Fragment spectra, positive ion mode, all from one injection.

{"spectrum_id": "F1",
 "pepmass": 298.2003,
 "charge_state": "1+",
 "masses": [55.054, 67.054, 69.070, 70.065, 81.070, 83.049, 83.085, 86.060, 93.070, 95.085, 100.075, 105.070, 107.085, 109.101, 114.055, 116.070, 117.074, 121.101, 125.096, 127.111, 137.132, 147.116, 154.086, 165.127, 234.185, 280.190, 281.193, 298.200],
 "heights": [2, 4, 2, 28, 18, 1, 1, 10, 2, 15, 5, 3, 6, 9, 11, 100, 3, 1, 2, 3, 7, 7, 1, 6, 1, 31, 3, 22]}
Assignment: Level 3: related to the [M+H]+ ion of 3-hydroxynonanoyl proline, CCCCCCC(O)CC(=O)N1CCCC1C(=O)O, with +C2H2 (+26.0157 Da). Ion C16H28NO4+, neutral C16H27NO4. Probably C2H2 more (two carbons and a double bond); the site is not known. The formula is firmer than the structure. Eluted at 284 s.
Assigned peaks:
- 298.200 precursor
- 280.190 C16H26NO3+ (H2O lost)
- 234.185 C15H24NO+ (CH2O2 + H2O lost)
- 165.127 C11H17O+ (C5H11NO3 lost)
- 147.116 C11H15+ (C5H13NO4 lost)
- 137.132 C10H17+ (C6H11NO4 lost)
- 121.101 C9H13+ (C7H15NO4 lost)
- 116.070 C5H10NO2+ (C11H18O2 lost)
- 114.055 C5H8NO2+ (C11H20O2 lost)
- 107.085 C8H11+ (C8H17NO4 lost)
- 105.070 C8H9+ (C8H19NO4 lost)
- 95.085 C7H11+
- 93.070 C7H9+
- 81.070 C6H9+
- 70.065 C4H8N+
- 69.070 C5H9+
- 67.054 C5H7+
- 55.054 C4H7+

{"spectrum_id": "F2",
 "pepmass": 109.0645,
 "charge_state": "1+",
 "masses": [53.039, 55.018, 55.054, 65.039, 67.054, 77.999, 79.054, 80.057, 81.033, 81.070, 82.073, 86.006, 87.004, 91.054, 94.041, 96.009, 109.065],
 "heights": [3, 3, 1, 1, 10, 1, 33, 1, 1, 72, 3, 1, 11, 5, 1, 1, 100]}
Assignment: Ion formula C7H9O+; adduct and structure open. Estimated probability 1.00. Eluted at 284 s.
Assigned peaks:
- 109.065 precursor
- 91.054 C7H7+ (H2O lost)
- 81.070 C6H9+ (CO lost)
- 79.054 C6H7+ (CH2O lost)
- 67.054 C5H7+ (C2H2O lost)
- 55.018 C3H3O+ (C4H6 lost)
- 53.039 C4H5+ (C3H4O lost)

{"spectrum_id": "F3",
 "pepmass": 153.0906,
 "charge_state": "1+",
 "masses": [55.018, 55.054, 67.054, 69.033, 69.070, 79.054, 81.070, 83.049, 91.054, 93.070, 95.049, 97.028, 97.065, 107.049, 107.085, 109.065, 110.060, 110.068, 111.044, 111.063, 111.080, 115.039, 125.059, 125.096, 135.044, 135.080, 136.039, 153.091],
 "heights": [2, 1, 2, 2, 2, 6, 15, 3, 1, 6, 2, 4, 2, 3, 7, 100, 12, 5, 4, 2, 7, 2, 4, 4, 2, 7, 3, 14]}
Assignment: Ion formula C9H13O2+; adduct and structure open. Estimated probability 1.00. Eluted at 285 s.
Assigned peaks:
- 153.091 precursor
- 135.080 C9H11O+ (H2O lost)
- 111.080 C7H11O+ (C2H2O lost)
- 111.044 C6H7O2+ (C3H6 lost)
- 109.065 C7H9O+ (C2H4O lost)
- 107.085 C8H11+ (CH2O2 lost)
- 93.070 C7H9+ (C2H4O2 lost)
- 81.070 C6H9+ (C3H4O2 lost)
- 79.054 C6H7+ (C3H6O2 lost)

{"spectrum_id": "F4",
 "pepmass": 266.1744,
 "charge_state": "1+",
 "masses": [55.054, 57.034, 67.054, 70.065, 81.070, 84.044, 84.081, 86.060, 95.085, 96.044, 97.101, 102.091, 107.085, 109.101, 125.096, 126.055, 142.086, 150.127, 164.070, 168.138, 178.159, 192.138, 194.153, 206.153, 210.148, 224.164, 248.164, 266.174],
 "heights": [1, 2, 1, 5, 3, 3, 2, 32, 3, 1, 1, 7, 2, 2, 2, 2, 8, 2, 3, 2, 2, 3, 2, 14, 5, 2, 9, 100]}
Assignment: Ion formula C15H24NO3+; adduct and structure open. Estimated probability 1.00. Eluted at 288 s.
Assigned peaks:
- 266.174 precursor
- 248.164 C15H22NO2+ (H2O lost)
- 224.164 C13H22NO2+ (C2H2O lost)
- 210.148 C12H20NO2+ (C3H4O lost)
- 206.153 C13H20NO+ (C2H4O2 lost)
- 194.153 C12H20NO+ (C3H4O2 lost)
- 192.138 C12H18NO+ (C3H6O2 lost)
- 178.159 C12H20N+ (C3H4O3 lost)
- 168.138 C10H18NO+ (C5H6O2 lost)
- 164.070 C9H10NO2+ (C6H14O lost)
- 150.127 C10H16N+ (C5H8O3 lost)
- 142.086 C7H12NO2+ (C8H12O lost)
- 126.055 C6H8NO2+ (C9H16O lost)
- 125.096 C8H13O+ (C7H11NO2 lost)
- 109.101 C8H13+ (C7H11NO3 lost)
- 107.085 C8H11+ (C7H13NO3 lost)
- 102.091 C5H12NO+ (C10H12O2 lost)
- 95.085 C7H11+ (C8H13NO3 lost)
- 86.060 C4H8NO+ (C11H16O2 lost)
- 84.081 C5H10N+ (C10H14O3 lost)
- 84.044 C4H6NO+ (C11H18O2 lost)
- 81.070 C6H9+ (C9H15NO3 lost)
- 70.065 C4H8N+ (C11H16O3 lost)
- 57.034 C3H5O+

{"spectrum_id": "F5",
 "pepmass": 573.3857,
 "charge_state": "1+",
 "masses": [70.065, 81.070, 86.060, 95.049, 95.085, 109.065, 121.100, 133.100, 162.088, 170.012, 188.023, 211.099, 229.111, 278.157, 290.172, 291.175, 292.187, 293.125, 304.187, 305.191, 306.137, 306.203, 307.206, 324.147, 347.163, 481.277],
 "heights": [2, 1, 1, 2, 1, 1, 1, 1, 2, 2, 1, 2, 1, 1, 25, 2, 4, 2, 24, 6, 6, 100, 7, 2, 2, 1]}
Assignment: Not annotated. Eluted at 290 s.

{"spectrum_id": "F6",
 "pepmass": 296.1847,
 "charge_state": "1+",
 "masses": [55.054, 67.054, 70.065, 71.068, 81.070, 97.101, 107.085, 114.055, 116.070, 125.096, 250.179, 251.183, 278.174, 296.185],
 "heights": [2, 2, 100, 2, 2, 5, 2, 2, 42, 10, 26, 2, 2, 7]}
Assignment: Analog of 3-hydroxyundecanoyl proline (CCCCCCCCC(O)CC(=O)N1CCCC1C(=O)O); mass difference -4.0313, -H4. Ion C16H26NO4+, neutral C16H25NO4. Treat the relationship as a lead only. Eluted at 290 s.
Assigned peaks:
- 296.185 precursor
- 278.174 C16H24NO3+ (H2O lost)
- 250.179 C15H24NO2+ (CH2O2 lost)
- 116.070 C5H10NO2+ (C11H16O2 lost)
- 114.055 C5H8NO2+ (C11H18O2 lost)
- 107.085 C8H11+ (C8H15NO4 lost)
- 97.101 C7H13+ (C9H13NO4 lost)
- 81.070 C6H9+
- 70.065 C4H8N+
- 67.054 C5H7+
- 55.054 C4H7+

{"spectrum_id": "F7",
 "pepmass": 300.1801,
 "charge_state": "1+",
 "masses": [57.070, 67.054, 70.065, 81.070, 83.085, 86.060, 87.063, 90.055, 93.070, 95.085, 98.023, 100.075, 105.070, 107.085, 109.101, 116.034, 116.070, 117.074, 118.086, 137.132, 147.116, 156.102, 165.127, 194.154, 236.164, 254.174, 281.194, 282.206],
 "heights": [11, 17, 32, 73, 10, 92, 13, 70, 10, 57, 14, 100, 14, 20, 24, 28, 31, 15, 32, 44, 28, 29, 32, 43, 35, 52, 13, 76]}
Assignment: Ion formula C15H26NO5+; adduct and structure open. Estimated probability 1.00. Eluted at 291 s.
Assigned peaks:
- 254.174 C14H24NO3+ (CH2O2 lost)
- 236.164 C14H22NO2+ (CH2O2 + H2O lost)
- 194.154 C12H20NO+ (C3H6O4 lost)
- 165.127 C11H17O+ (C4H9NO4 lost)
- 156.102 C8H14NO2+ (C7H12O3 lost)
- 147.116 C11H15+ (C4H11NO5 lost)
- 137.132 C10H17+ (C5H9NO5 lost)
- 118.086 C5H12NO2+ (C10H14O3 lost)
- 116.070 C5H10NO2+ (C10H16O3 lost)
- 116.034 C4H6NO3+ (C11H20O2 lost)
- 109.101 C8H13+ (C7H13NO5 lost)
- 107.085 C8H11+ (C7H15NO5 lost)
- 105.070 C8H9+ (C7H17NO5 lost)
- 100.075 C5H10NO+
- 98.023 C4H4NO2+
- 95.085 C7H11+
- 93.070 C7H9+
- 90.055 C3H8NO2+
- 86.060 C4H8NO+
- 83.085 C6H11+
- 81.070 C6H9+
- 70.065 C4H8N+
- 67.054 C5H7+
- 57.070 C4H9+

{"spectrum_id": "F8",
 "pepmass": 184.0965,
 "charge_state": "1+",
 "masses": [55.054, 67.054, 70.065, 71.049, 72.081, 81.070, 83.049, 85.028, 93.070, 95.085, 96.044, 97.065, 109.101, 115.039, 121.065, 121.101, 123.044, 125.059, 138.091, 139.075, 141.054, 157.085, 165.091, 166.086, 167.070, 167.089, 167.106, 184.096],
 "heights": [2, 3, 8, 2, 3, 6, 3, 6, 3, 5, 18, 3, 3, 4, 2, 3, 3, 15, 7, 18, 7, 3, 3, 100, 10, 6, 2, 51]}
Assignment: C9H14NO3+; most likely C9H13NO3 as [M+H]+. No structure assigned. Estimated probability 0.80. Eluted at 291 s.
Structure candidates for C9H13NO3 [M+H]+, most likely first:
- 3-Aipta, CC(=O)C1=C(O)C(C(C)C)NC1=O 16%
- other 84%
Assigned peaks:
- 184.096 precursor
- 167.070 C9H11O3+ (NH3 lost)
- 166.086 C9H12NO2+ (H2O lost)
- 141.054 C7H9O3+ (C2H5N lost)
- 139.075 C8H11O2+ (CH3NO lost)
- 138.091 C8H12NO+ (CH2O2 lost)
- 125.059 C7H9O2+ (C2H5NO lost)
- 115.039 C5H7O3+ (C4H7N lost)
- 96.044 C5H6NO+ (C4H8O2 lost)
- 95.085 C7H11+ (C2H3NO3 lost)
- 85.028 C4H5O2+ (C5H9NO lost)
- 81.070 C6H9+ (C3H5NO3 lost)
- 70.065 C4H8N+ (C5H6O3 lost)

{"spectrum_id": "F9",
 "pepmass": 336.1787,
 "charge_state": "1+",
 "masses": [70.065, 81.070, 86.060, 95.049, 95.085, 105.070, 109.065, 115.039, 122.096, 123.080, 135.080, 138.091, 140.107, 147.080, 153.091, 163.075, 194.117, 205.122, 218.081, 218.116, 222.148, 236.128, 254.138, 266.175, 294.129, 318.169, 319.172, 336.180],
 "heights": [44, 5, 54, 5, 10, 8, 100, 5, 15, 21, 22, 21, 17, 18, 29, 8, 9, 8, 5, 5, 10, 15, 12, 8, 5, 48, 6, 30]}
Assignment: C18H26NO5+; most likely C18H25NO5 as [M+H]+. No structure assigned. Estimated probability 0.94. Eluted at 292 s.
Assigned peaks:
- 336.180 precursor
- 318.169 C18H24NO4+ (H2O lost)
- 266.175 C15H24NO3+ (C3H2O2 lost)
- 254.138 C13H20NO4+ (C5H6O lost)
- 236.128 C13H18NO3+ (C5H8O2 lost)
- 222.148 C13H20NO2+ (C5H6O3 lost)
- 218.116 C13H16NO2+ (C5H10O3 lost)
- 218.081 C12H12NO3+ (C6H14O2 lost)
- 205.122 C13H17O2+ (C5H9NO3 lost)
- 194.117 C11H16NO2+ (C7H10O3 lost)
- 163.075 C10H11O2+ (C8H15NO3 lost)
- 153.091 C9H13O2+ (C9H13NO3 lost)
- 147.080 C10H11O+ (C8H15NO4 lost)
- 140.107 C8H14NO+ (C10H12O4 lost)
- 138.091 C8H12NO+ (C10H14O4 lost)
- 135.080 C9H11O+
- 123.080 C8H11O+
- 122.096 C8H12N+
- 115.039 C5H7O3+
- 109.065 C7H9O+
- 105.070 C8H9+
- 95.085 C7H11+
- 95.049 C6H7O+
- 86.060 C4H8NO+
- 81.070 C6H9+
- 70.065 C4H8N+

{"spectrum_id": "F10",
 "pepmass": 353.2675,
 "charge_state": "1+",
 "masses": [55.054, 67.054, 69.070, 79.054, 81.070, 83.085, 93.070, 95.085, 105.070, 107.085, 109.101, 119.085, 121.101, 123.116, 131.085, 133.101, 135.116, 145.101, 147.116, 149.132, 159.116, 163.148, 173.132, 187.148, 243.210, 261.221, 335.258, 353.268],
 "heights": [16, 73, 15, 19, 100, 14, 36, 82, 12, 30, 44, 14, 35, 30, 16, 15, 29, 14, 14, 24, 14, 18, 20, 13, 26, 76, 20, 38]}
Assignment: Ion formula C21H37O4+; adduct and structure open. Estimated probability 1.00. Eluted at 295 s.
Assigned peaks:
- 353.268 precursor
- 335.258 C21H35O3+ (H2O lost)
- 261.221 C18H29O+ (C3H8O3 lost)
- 243.210 C18H27+ (C3H10O4 lost)
- 187.148 C14H19+ (C7H18O4 lost)
- 173.132 C13H17+ (C8H20O4 lost)
- 163.148 C12H19+ (C9H18O4 lost)
- 159.116 C12H15+ (C9H22O4 lost)
- 149.132 C11H17+
- 147.116 C11H15+
- 145.101 C11H13+
- 135.116 C10H15+
- 133.101 C10H13+
- 131.085 C10H11+
- 123.116 C9H15+
- 121.101 C9H13+
- 119.085 C9H11+
- 109.101 C8H13+
- 107.085 C8H11+
- 105.070 C8H9+
- 95.085 C7H11+
- 93.070 C7H9+
- 83.085 C6H11+
- 81.070 C6H9+
- 79.054 C6H7+
- 69.070 C5H9+
- 67.054 C5H7+
- 55.054 C4H7+

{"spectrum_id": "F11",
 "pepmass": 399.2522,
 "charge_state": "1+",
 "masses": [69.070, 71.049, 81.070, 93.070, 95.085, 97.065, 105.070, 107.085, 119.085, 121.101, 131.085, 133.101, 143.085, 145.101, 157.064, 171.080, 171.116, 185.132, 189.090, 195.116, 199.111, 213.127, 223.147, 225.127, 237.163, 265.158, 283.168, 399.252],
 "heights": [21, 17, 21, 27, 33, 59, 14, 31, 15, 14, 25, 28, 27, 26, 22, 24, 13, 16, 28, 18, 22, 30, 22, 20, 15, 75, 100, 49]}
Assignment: Ion formula C25H35O4+; adduct and structure open. Estimated probability 1.00. Eluted at 295 s.
Assigned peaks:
- 399.252 precursor
- 283.168 C19H23O2+ (C6H12O2 lost)
- 265.158 C19H21O+ (C6H14O3 lost)
- 237.163 C18H21+ (C7H14O4 lost)
- 225.127 C16H17O+ (C9H18O3 lost)
- 223.147 C17H19+ (C8H16O4 lost)
- 213.127 C15H17O+ (C10H18O3 lost)
- 199.111 C14H15O+
- 195.116 C15H15+
- 189.090 C12H13O2+
- 185.132 C14H17+
- 171.116 C13H15+
- 171.080 C12H11O+
- 157.064 C11H9O+
- 145.101 C11H13+
- 143.085 C11H11+
- 133.101 C10H13+
- 131.085 C10H11+
- 121.101 C9H13+
- 119.085 C9H11+
- 107.085 C8H11+
- 105.070 C8H9+
- 97.065 C6H9O+
- 95.085 C7H11+
- 93.070 C7H9+
- 81.070 C6H9+
- 71.049 C4H7O+
- 69.070 C5H9+

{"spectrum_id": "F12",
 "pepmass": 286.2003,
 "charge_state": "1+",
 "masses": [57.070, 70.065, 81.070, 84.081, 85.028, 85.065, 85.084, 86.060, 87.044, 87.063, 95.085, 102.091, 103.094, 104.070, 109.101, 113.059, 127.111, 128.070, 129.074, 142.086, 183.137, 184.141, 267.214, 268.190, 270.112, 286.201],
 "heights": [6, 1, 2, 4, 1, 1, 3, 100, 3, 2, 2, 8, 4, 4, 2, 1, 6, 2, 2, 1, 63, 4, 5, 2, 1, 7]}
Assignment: Ion formula C15H28NO4+; adduct and structure open. Estimated probability 1.00. Eluted at 295 s.
Assigned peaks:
- 286.201 precursor
- 183.137 C11H19O2+ (C4H9NO2 lost)
- 127.111 C8H15O+ (C7H13NO3 lost)
- 104.070 C4H10NO2+ (C11H18O2 lost)
- 102.091 C5H12NO+ (C10H16O3 lost)
- 86.060 C4H8NO+
- 84.081 C5H10N+
- 57.070 C4H9+

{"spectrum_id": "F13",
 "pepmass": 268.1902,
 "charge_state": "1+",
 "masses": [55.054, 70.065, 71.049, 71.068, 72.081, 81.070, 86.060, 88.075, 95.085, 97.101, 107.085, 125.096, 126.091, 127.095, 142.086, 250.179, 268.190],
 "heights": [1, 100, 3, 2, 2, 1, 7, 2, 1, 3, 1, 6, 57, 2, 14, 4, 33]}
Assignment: Ion formula C15H26NO3+; adduct and structure open. Estimated probability 1.00. Eluted at 299 s.
Assigned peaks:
- 268.190 precursor
- 142.086 C7H12NO2+ (C8H14O lost)
- 126.091 C7H12NO+ (C8H14O2 lost)
- 125.096 C8H13O+ (C7H13NO2 lost)
- 86.060 C4H8NO+ (C11H18O2 lost)
- 70.065 C4H8N+ (C11H18O3 lost)

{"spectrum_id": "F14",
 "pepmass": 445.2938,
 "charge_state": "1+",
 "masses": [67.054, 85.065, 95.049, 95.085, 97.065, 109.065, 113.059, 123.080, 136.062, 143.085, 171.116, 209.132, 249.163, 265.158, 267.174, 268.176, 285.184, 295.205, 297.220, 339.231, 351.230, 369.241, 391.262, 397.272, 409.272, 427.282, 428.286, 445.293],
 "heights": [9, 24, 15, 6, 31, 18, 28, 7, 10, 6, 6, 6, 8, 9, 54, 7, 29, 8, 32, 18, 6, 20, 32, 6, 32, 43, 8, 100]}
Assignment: Ion formula C27H41O5+; adduct and structure open. Estimated probability 1.00. Eluted at 301 s.
Assigned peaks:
- 445.293 precursor
- 427.282 C27H39O4+ (H2O lost)
- 409.272 C27H37O3+ (2 H2O lost)
- 397.272 C26H37O3+ (CH4O2 lost)
- 391.262 C27H35O2+ (3 H2O lost)
- 369.241 C24H33O3+ (C3H8O2 lost)
- 351.230 C24H31O2+ (C3H10O3 lost)
- 339.231 C23H31O2+ (C4H10O3 lost)
- 297.220 C21H29O+ (C6H12O4 lost)
- 295.205 C21H27O+ (C6H14O4 lost)
- 285.184 C19H25O2+ (C8H16O3 lost)
- 267.174 C19H23O+ (C8H18O4 lost)
- 209.132 C16H17+
- 171.116 C13H15+
- 143.085 C11H11+
- 123.080 C8H11O+
- 113.059 C6H9O2+
- 109.065 C7H9O+
- 97.065 C6H9O+
- 95.085 C7H11+
- 95.049 C6H7O+
- 85.065 C5H9O+
- 67.054 C5H7+

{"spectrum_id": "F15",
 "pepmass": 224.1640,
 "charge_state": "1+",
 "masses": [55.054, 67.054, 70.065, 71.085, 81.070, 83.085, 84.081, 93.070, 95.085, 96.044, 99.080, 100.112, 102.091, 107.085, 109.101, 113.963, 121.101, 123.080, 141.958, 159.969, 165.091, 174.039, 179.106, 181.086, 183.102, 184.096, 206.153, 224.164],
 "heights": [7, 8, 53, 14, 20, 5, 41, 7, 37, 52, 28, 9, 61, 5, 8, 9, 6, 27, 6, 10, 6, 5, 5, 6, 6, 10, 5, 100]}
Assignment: Ion formula C13H22NO2+; adduct and structure open. Estimated probability 1.00. Eluted at 301 s.
Assigned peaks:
- 224.164 precursor
- 206.153 C13H20NO+ (H2O lost)
- 179.106 C11H15O2+ (C2H7N lost)
- 165.091 C10H13O2+ (C3H9N lost)
- 123.080 C8H11O+ (C5H11NO lost)
- 121.101 C9H13+ (C4H9NO2 lost)
- 109.101 C8H13+ (C5H9NO2 lost)
- 107.085 C8H11+ (C5H11NO2 lost)
- 102.091 C5H12NO+ (C8H10O lost)
- 100.112 C6H14N+ (C7H8O2 lost)
- 99.080 C6H11O+ (C7H11NO lost)
- 96.044 C5H6NO+ (C8H16O lost)
- 95.085 C7H11+ (C6H11NO2 lost)
- 93.070 C7H9+ (C6H13NO2 lost)
- 84.081 C5H10N+ (C8H12O2 lost)
- 83.085 C6H11+ (C7H11NO2 lost)
- 81.070 C6H9+ (C7H13NO2 lost)
- 71.085 C5H11+ (C8H11NO2 lost)
- 70.065 C4H8N+ (C9H14O2 lost)
- 67.054 C5H7+ (C8H15NO2 lost)
- 55.054 C4H7+ (C9H15NO2 lost)

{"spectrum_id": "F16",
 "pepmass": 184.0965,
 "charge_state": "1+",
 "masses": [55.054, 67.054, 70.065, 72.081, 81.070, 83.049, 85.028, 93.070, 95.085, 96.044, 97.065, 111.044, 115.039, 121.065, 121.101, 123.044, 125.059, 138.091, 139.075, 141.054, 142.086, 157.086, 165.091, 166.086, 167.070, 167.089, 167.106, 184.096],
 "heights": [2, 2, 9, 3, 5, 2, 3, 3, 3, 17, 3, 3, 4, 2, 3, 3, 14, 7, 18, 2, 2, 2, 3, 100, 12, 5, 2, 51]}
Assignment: Ion formula C9H14NO3+; adduct and structure open. Estimated probability 1.00. Eluted at 302 s.
Assigned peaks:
- 184.096 precursor
- 167.070 C9H11O3+ (NH3 lost)
- 166.086 C9H12NO2+ (H2O lost)
- 139.075 C8H11O2+ (CH3NO lost)
- 138.091 C8H12NO+ (CH2O2 lost)
- 125.059 C7H9O2+ (C2H5NO lost)
- 115.039 C5H7O3+ (C4H7N lost)
- 96.044 C5H6NO+ (C4H8O2 lost)
- 81.070 C6H9+ (C3H5NO3 lost)
- 70.065 C4H8N+ (C5H6O3 lost)

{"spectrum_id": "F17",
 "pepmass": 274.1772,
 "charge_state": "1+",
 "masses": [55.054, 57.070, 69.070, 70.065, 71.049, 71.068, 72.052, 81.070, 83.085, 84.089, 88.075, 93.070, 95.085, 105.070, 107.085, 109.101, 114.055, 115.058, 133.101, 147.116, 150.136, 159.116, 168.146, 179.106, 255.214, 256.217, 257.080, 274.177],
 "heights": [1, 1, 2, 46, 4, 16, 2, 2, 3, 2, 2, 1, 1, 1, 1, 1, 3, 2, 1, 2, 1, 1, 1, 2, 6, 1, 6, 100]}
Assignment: Ion formula C15H25NNaO2+; adduct and structure open. Another ion of the same compound would help confirm this. Estimated probability 0.96. Eluted at 305 s.
Assigned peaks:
- 274.177 precursor
- 114.055 C5H8NO2+ (C10H17Na lost)
- 88.075 C4H10NO+ (C11H15NaO lost)
- 83.085 C6H11+ (C9H14NNaO2 lost)
- 81.070 C6H9+ (C9H16NNaO2 lost)
- 71.049 C4H7O+
- 70.065 C4H8N+
- 69.070 C5H9+

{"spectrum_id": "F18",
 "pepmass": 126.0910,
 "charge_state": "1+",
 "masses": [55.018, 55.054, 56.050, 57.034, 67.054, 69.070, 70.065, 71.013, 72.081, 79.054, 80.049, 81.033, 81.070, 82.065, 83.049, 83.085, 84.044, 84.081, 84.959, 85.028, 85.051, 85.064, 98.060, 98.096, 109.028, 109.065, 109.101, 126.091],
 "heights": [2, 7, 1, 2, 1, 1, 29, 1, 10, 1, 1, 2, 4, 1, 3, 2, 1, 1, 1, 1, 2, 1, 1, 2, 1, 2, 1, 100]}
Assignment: Ion formula C7H12NO+; adduct and structure open. Estimated probability 0.99. Eluted at 305 s.
Assigned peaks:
- 126.091 precursor
- 109.065 C7H9O+ (NH3 lost)
- 98.096 C6H12N+ (CO lost)
- 83.085 C6H11+ (HNCO lost)
- 83.049 C5H7O+ (C2H5N lost)
- 81.070 C6H9+ (CH3NO lost)
- 81.033 C5H5O+ (C2H7N lost)
- 72.081 C4H10N+ (C3H2O lost)
- 70.065 C4H8N+ (C3H4O lost)
- 57.034 C3H5O+ (C4H7N lost)
- 55.054 C4H7+ (C3H5NO lost)
- 55.018 C3H3O+ (C4H9N lost)

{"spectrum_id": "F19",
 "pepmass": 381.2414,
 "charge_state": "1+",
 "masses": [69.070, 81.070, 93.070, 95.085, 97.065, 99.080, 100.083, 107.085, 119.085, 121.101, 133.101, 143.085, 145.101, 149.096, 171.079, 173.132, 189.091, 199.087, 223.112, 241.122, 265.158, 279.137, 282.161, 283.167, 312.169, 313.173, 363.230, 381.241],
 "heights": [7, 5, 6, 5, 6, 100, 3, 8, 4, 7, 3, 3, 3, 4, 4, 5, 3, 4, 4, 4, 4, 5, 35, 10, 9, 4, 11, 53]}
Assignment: Ion formula C25H33O3+; adduct and structure open. Estimated probability 0.98. Eluted at 305 s.
Assigned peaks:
- 381.241 precursor
- 363.230 C25H31O2+ (H2O lost)
- 282.161 C19H22O2+•
- 279.137 C19H19O2+ (C6H14O lost)
- 265.158 C19H21O+ (C6H12O2 lost)
- 223.112 C16H15O+ (C9H18O2 lost)
- 173.132 C13H17+
- 121.101 C9H13+
- 107.085 C8H11+
- 99.080 C6H11O+
- 97.065 C6H9O+
- 95.085 C7H11+
- 93.070 C7H9+
- 81.070 C6H9+
- 69.070 C5H9+

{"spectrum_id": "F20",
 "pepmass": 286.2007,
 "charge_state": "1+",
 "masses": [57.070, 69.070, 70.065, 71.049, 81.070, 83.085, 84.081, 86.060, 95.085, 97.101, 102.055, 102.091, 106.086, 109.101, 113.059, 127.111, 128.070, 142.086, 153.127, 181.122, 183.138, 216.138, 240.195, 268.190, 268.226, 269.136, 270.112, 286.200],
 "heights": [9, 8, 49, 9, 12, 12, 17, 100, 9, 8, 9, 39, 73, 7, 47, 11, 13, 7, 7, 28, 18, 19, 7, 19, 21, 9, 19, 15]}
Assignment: Ion formula C15H28NO4+; adduct and structure open. Estimated probability 0.99. Eluted at 306 s.
Assigned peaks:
- 286.200 precursor
- 268.190 C15H26NO3+ (H2O lost)
- 240.195 C14H26NO2+ (CH2O2 lost)
- 216.138 C14H18NO+ (CH10O3 lost)
- 183.138 C11H19O2+ (C4H9NO2 lost)
- 181.122 C11H17O2+ (C4H11NO2 lost)
- 153.127 C10H17O+ (C5H11NO3 lost)
- 142.086 C7H12NO2+ (C8H16O2 lost)
- 128.070 C6H10NO2+ (C9H18O2 lost)
- 127.111 C8H15O+ (C7H13NO3 lost)
- 113.059 C6H9O2+ (C9H19NO2 lost)
- 109.101 C8H13+ (C7H15NO4 lost)
- 106.086 C4H12NO2+ (C11H16O2 lost)
- 102.091 C5H12NO+ (C10H16O3 lost)
- 102.055 C4H8NO2+ (C11H20O2 lost)
- 97.101 C7H13+ (C8H15NO4 lost)
- 95.085 C7H11+ (C8H17NO4 lost)
- 86.060 C4H8NO+
- 84.081 C5H10N+
- 83.085 C6H11+
- 81.070 C6H9+
- 71.049 C4H7O+
- 70.065 C4H8N+
- 69.070 C5H9+
- 57.070 C4H9+

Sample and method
Species named by the depositors: Alternaria
Mass spectrometer: Q Exactive
Study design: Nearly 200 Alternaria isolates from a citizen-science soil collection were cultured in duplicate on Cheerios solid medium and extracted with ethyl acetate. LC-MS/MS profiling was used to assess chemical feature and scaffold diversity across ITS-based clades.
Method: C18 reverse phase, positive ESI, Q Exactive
Time: 3 weeks
Extract: ethyl acetate
Material: fungal culture extract
Project: Chemical and Genetic Fungal Diversity
MassIVE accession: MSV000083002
